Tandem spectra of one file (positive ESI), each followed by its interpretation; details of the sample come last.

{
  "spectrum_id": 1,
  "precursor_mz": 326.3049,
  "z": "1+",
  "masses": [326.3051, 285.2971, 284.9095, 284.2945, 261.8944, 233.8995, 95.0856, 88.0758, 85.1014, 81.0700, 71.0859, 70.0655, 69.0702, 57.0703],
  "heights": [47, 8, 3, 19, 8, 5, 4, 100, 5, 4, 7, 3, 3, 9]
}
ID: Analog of Palmitoylethanolamide (CCCCCCCCCCCCCCCC(=O)NCCO); mass difference +26.0157, +C2H2. 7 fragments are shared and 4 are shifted. Likely C20H39NO2, observed as [M+H]+. Treat the relationship as a lead only. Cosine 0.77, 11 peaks. Retention 499 s.
Fragment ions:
- m/z 57.0703 C4H9+
- m/z 69.0702 C5H9+
- m/z 70.0655 C4H8N+
- m/z 71.0859 C5H11+
- m/z 81.0700 C6H9+
- m/z 85.1014 C6H13+
- m/z 88.0758 C4H10NO+
- m/z 95.0856 C7H11+
- m/z 326.3051 precursor

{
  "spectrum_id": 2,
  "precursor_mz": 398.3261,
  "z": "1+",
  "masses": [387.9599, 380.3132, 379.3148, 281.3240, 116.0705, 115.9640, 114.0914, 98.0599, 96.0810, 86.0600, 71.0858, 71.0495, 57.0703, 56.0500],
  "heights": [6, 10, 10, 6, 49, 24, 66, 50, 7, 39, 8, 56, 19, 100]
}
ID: Tentative composition C23H44NO4+. (p = 0.87). Retention 499 s.
Fragment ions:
- m/z 56.0500 C3H6N+
- m/z 57.0703 C4H9+
- m/z 71.0495 C4H7O+
- m/z 71.0858 C5H11+
- m/z 86.0600 C4H8NO+
- m/z 96.0810 C6H10N+
- m/z 98.0599 C5H8NO+
- m/z 114.0914 C6H12NO+
- m/z 116.0705 C5H10NO2+

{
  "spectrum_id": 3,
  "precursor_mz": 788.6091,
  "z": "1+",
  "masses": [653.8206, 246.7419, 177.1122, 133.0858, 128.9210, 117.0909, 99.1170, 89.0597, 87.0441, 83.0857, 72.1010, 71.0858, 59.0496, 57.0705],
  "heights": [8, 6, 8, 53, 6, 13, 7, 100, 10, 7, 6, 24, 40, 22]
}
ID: C40H86NO13+; most likely C40H82O13 as [M+NH4]+. No structure assigned. (p = 0.94). Retention 508 s.
Structure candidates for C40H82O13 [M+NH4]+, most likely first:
- CCCCCCCCCCCCCCCCOCCOCCOCCOCCOCCOCCOCCOCCOCCOCCOCCOCCO, p=0.48
- CCCCCCCCCCCCC(CC)COCCOCCOCCOCCOCCOCCOCCOCCOCCOCCOCCOCCO, p=0.03
- none of these, p=0.49
Fragment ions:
- m/z 57.0705 C4H9+
- m/z 59.0496 C3H7O+
- m/z 71.0858 C5H11+
- m/z 83.0857 C6H11+
- m/z 87.0441 C4H7O2+
- m/z 89.0597 C4H9O2+
- m/z 99.1170 C7H15+
- m/z 117.0909 C6H13O2+
- m/z 133.0858 C6H13O3+
- m/z 177.1122 C8H17O4+

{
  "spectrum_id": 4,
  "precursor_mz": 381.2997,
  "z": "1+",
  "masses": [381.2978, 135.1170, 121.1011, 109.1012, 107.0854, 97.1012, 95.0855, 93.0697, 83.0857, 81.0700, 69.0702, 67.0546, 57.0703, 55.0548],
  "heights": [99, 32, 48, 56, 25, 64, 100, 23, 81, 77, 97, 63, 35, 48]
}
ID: The ion is C23H41O4+. Class: Glycerolipids. (p = 1.00). Retention 514 s.
Fragment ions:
- m/z 55.0548 C4H7+
- m/z 57.0703 C4H9+
- m/z 67.0546 C5H7+
- m/z 69.0702 C5H9+
- m/z 81.0700 C6H9+
- m/z 83.0857 C6H11+
- m/z 93.0697 C7H9+
- m/z 95.0855 C7H11+
- m/z 97.1012 C7H13+
- m/z 107.0854 C8H11+
- m/z 109.1012 C8H13+
- m/z 121.1011 C9H13+
- m/z 135.1170 C10H15+
- m/z 381.2978 precursor

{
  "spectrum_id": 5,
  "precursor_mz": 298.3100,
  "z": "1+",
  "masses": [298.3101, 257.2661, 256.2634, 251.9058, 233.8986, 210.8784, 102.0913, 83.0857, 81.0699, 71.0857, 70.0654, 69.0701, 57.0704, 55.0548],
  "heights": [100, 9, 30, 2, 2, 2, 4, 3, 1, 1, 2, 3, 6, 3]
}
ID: C19H40NO+; most likely C19H39NO as [M+H]+. No structure assigned. (p = 0.95). Retention 514 s.
Structure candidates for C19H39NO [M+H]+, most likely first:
- N-methyloctadecanamide, CCCCCCCCCCCCCCCCCC(=O)NC, p=0.18
- none of these, p=0.82
Fragment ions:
- m/z 55.0548 C4H7+
- m/z 57.0704 C4H9+
- m/z 69.0701 C5H9+
- m/z 70.0654 C4H8N+
- m/z 71.0857 C5H11+
- m/z 81.0699 C6H9+
- m/z 83.0857 C6H11+
- m/z 102.0913 C5H12NO+
- m/z 256.2634 C16H34NO+ (loss of C3H6)
- m/z 298.3101 precursor

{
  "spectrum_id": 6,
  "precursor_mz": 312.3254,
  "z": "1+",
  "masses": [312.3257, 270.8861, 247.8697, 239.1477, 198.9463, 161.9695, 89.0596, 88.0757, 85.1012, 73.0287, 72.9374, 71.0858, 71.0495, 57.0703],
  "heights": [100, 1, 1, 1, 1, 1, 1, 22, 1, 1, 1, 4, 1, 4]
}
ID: C20H42NO+; most likely C20H41NO as [M+H]+. No structure assigned. (p = 0.97). Retention 523 s.
Structure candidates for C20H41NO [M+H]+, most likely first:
- N-hexadecylbutanamide, CCCCCCCCCCCCCCCCNC(=O)CCC, p=0.35
- N-hexadecyl-2-methylpropanamide, CCCCCCCCCCCCCCCCNC(=O)C(C)C, p=0.04
- none of these, p=0.61
Fragment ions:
- m/z 57.0703 C4H9+
- m/z 71.0495 C4H7O+
- m/z 71.0858 C5H11+
- m/z 88.0757 C4H10NO+
- m/z 312.3257 precursor

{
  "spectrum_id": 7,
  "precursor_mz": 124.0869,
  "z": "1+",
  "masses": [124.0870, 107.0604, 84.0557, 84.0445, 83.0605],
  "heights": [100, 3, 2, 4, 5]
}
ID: The ion is C6H10N3+. (p = 1.00). Retention 555 s.
Fragment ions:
- m/z 83.0605 C4H7N2+ (loss of C2H3N)
- m/z 84.0557 C3H6N3+ (loss of C3H4)
- m/z 107.0604 C6H7N2+ (loss of NH3)
- m/z 124.0870 precursor

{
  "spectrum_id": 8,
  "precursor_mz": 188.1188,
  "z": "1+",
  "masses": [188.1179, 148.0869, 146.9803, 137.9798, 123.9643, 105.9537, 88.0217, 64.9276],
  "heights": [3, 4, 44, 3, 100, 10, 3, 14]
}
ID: No confident match or formula. Retention 557 s.

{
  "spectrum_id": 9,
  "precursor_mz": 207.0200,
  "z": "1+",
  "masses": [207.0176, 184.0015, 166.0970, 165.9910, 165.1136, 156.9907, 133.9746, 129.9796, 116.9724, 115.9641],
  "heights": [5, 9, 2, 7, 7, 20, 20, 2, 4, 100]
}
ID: No confident match or formula. Retention 575 s.

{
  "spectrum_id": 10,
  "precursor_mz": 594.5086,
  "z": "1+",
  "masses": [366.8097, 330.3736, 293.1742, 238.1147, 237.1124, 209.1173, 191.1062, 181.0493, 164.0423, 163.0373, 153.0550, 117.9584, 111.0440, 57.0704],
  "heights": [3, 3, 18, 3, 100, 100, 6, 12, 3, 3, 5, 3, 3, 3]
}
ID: Formula only (level 4): C36H64O5, [M+NH4]+. Retention 625 s.
Fragment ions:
- m/z 153.0550 C8H9O3+
- m/z 181.0493 C9H9O4+
- m/z 191.1062 C12H15O2+
- m/z 209.1173 C12H17O3+
- m/z 237.1124 C13H17O4+
- m/z 293.1742 C17H25O4+

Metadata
MS platform: Q Exactive
Run type: blank
Method: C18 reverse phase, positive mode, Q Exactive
Title: ONR Primary - plasma
Keywords: sleep, GNPS, plasma, metabolomics
